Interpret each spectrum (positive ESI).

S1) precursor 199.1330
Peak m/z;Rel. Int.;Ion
57.938;0.100;
98.976;0.259;
101.064;0.110;
101.073;0.073;
107.086;0.045;C8H11+ loss of C3H8O3
116.945;0.079;
121.099;0.231;
123.081;1.000;C8H11O+ loss of C3H8O2
123.116;0.065;
135.115;0.100;
139.079;0.052;
139.112;0.121;C9H15O+ loss of C2H4O2
145.107;0.097;
157.972;0.193;
180.981;0.079;
181.125;0.197;
182.151;0.059;
199.133;0.310;C11H19O3+ (precursor)
Annotation: Composition C11H19O3+; not identified further. Retention 28 s.
Ranked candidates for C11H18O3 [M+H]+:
  4-[(2S,4S)-2-methoxy-5-methylideneoxan-4-yl]butan-2-one, C=C1COC(OC)CC1CCC(C)=O 9%
  4,5-dimethyl-5-(4-oxopentyl)oxolan-2-one, CC(=O)CCCC1(C)OC(=O)CC1C 5%
  Aeginetolide, CC1(C)CCCC2(C)OC(=O)CC12O 4%
  something else 82%

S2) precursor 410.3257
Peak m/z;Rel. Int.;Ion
339.267;0.097;C24H35O+ loss of H9NO3
357.279;1.000;C24H37O2+ loss of 2 H2O + NH3
375.289;0.131;C24H39O3+ loss of H2O + NH3
410.327;0.317;C24H44NO4+ (precursor)
Annotation: ChenoDeoxyCholic acid, CC(CCC(=O)O)C1CCC2C3C(O)CC4CC(O)CCC4(C)C3CCC12C or a close isomer (C24H40O4, [M+NH4]+). Retention 35 s.
Ranked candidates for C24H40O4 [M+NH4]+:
  Deoxycholic acid, CC(CCC(=O)O)C1CCC2C3CCC4CC(O)CCC4(C)C3CC(O)C12C 30%
  ChenoDeoxyCholic acid, CC(CCC(=O)O)C1CCC2C3C(O)CC4CC(O)CCC4(C)C3CCC12C 11%
  Hyodeoxycholic acid, CC(CCC(=O)O)C1CCC2C3CC(O)C4CC(O)CCC4(C)C3CCC12C 9%
  11beta,12beta-Dihydroxy-5beta-cholan-24-oic Acid, CC(CCC(=O)O)C1CCC2C3CCC4CCCCC4(C)C3C(O)C(O)C12C 5%
  CC(CCC(=O)O)C1CCC2C3CCC4CC(O)CCC4(C)C3C(O)CC12C 5%
  something else 40%

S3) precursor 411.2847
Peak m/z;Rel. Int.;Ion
225.151;0.048;
292.194;0.046;
309.196;0.122;C20H25N2O+ loss of C2H14O4
310.204;0.191;C17H28NO4+ loss of C5H11NO
376.248;0.226;C22H34NO4+ loss of H2O + NH3
393.256;0.112;
394.260;1.000;C22H36NO5+ loss of NH3
411.288;0.152;C22H39N2O5+ (precursor)
Annotation: Formula only (level 4): ion C22H39N2O5+; adduct uncertain. Retention 47 s.

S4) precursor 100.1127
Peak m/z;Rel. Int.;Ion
55.057;0.915;
83.087;0.925;C6H11+ loss of NH3
100.113;1.000;C6H14N+ (precursor)
Annotation: Composition C6H14N+; not identified further. Class: Organonitrogen compounds. Retention 52 s.

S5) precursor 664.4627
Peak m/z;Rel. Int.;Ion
89.061;0.030;C4H9O2+
133.086;0.076;C6H13O3+
165.091;0.023;C10H13O2+
177.112;0.051;C8H17O4+
233.190;0.064;C16H25O+
277.216;0.136;C18H29O2+
321.243;0.043;C20H33O3+
535.311;0.070;C26H47O11+ loss of C8H19N
603.404;0.021;
647.435;0.495;C34H63O11+ loss of NH3
662.345;0.027;
664.461;1.000;C34H66NO11+ (precursor)
Annotation: Ion C34H66NO11+, likely [M+NH4]+ of C34H62O11; structure open. Retention 64 s.
Ranked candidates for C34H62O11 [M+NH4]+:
  Oxtoxynol-10, CC(C)(C)CC(C)(C)c1ccc(OCCOCCOCCOCCOCCOCCOCCOCCOCCOCCO)cc1 48%
  something else 52%

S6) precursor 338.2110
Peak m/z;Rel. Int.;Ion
91.057;0.077;
105.070;0.098;C8H9+
119.085;0.211;C9H11+
243.136;0.061;
275.180;0.055;C21H23+ loss of CH5NO2
321.187;1.000;C22H25O2+ loss of NH3
Annotation: Composition C22H28NO2+; not identified further. Retention 64 s.

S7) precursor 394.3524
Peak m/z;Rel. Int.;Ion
133.084;0.046;
195.123;0.169;C8H19O5+ loss of C13H29N
334.169;0.114;
377.327;1.000;C21H45O5+ loss of NH3
394.353;0.343;C21H48NO5+ (precursor)
Annotation: Ion C21H48NO5+, likely [M+NH4]+ of C21H44O5; structure open. Retention 107 s.
Ranked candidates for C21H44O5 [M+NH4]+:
  2-[2-[2-(2-tridecoxyethoxy)ethoxy]ethoxy]ethanol, CCCCCCCCCCCCCOCCOCCOCCOCCO 46%
  2-[2-[2-[2-(11-methyldodecoxy)ethoxy]ethoxy]ethoxy]ethanol, CC(C)CCCCCCCCCCOCCOCCOCCOCCO 8%
  something else 46%

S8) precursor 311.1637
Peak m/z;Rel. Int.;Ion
107.050;0.028;
135.045;0.615;C8H7O2+ loss of C12H16O
146.074;0.029;
161.096;0.571;C11H13O+ loss of C9H10O2
177.055;0.027;C10H9O3+ loss of C10H14
221.117;0.030;
294.203;0.052;
311.165;1.000;C20H23O3+ (precursor)
Annotation: [M+H]+ of C20H22O3. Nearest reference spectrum Avobenzone, COc1ccc(C(=O)CC(=O)c2ccc(C(C)(C)C)cc2)cc1; the fit is partial, so an isomer is as likely. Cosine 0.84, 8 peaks. Retention 108 s.

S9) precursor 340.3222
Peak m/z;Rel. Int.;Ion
81.071;0.027;
95.087;0.031;C7H11+
121.102;0.027;C9H13+
136.039;0.044;
149.134;0.033;
211.094;0.031;
239.145;0.032;
281.248;0.651;C18H33O2+ loss of C3H9N
323.284;0.061;
340.321;1.000;C21H42NO2+ (precursor)
Annotation: Ion C21H42NO2+, likely [M]+ of C21H42NO2; structure open. Retention 109 s.

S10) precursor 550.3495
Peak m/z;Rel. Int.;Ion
124.999;0.033;C2H6O4P+
184.074;0.375;C5H15NO4P+
185.078;0.023;
185.097;0.023;C13H13O+
490.234;0.037;
490.294;0.037;C24H45NO7P+ loss of C3H8O
497.259;0.037;
550.351;1.000;C27H53NO8P+ (precursor)
Annotation: Composition C27H53NO8P+; not identified further. Class: Glycerophospholipids. Retention 112 s.
Ranked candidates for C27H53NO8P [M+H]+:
  CCCCCCCCC=CCCCCCCCC(=O)OC(COC=O)COP(=O)(O)OCC[N+](C)(C)C 7%
  CCCCCCCCC=CCCCCCCCC(=O)OCC(COP(=O)(O)OCC[N+](C)(C)C)OC=O 6%
  something else 87%

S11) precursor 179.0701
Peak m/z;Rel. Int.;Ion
50.020;0.063;
77.043;0.064;
79.056;0.108;
90.046;0.156;
94.044;0.054;
103.057;0.068;
105.069;0.058;C8H9+ loss of C2H2O3
118.044;0.186;
133.066;0.627;C9H9O+ loss of CH2O2
161.061;1.000;C10H9O2+ loss of H2O
179.072;0.192;C10H11O3+ (precursor)
Annotation: 4-Methoxycinnamic acid, C10H10O3, [M+H]+, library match (level 2). SMILES COc1ccc(C=CC(=O)O)cc1. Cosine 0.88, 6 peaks. Retention 131 s.

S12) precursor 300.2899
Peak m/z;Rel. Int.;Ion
62.062;0.046;
71.087;0.043;C5H11+
85.108;0.037;
88.114;0.038;
95.089;0.021;
96.951;0.029;
133.086;0.054;
135.112;0.034;
183.111;0.039;
195.124;0.030;
252.269;0.046;C17H34N+ loss of CH4O2
270.280;0.036;C17H36NO+ loss of CH2O
282.280;0.447;C18H36NO+ loss of H2O
283.171;0.179;
283.258;0.116;
283.283;0.037;
300.289;1.000;C18H38NO2+ (precursor)
Annotation: Composition C18H38NO2+; not identified further. Retention 139 s.
Ranked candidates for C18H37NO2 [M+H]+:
  3-hydroxytridecanoyl amylamine, CCCCCCCCCCC(O)CC(=O)NCCCCC 13%
  something else 87%

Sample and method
Species: Mus musculus
Genotype: db/db
Material: kidney
Enos background: +/+
Health: diabetic
Title: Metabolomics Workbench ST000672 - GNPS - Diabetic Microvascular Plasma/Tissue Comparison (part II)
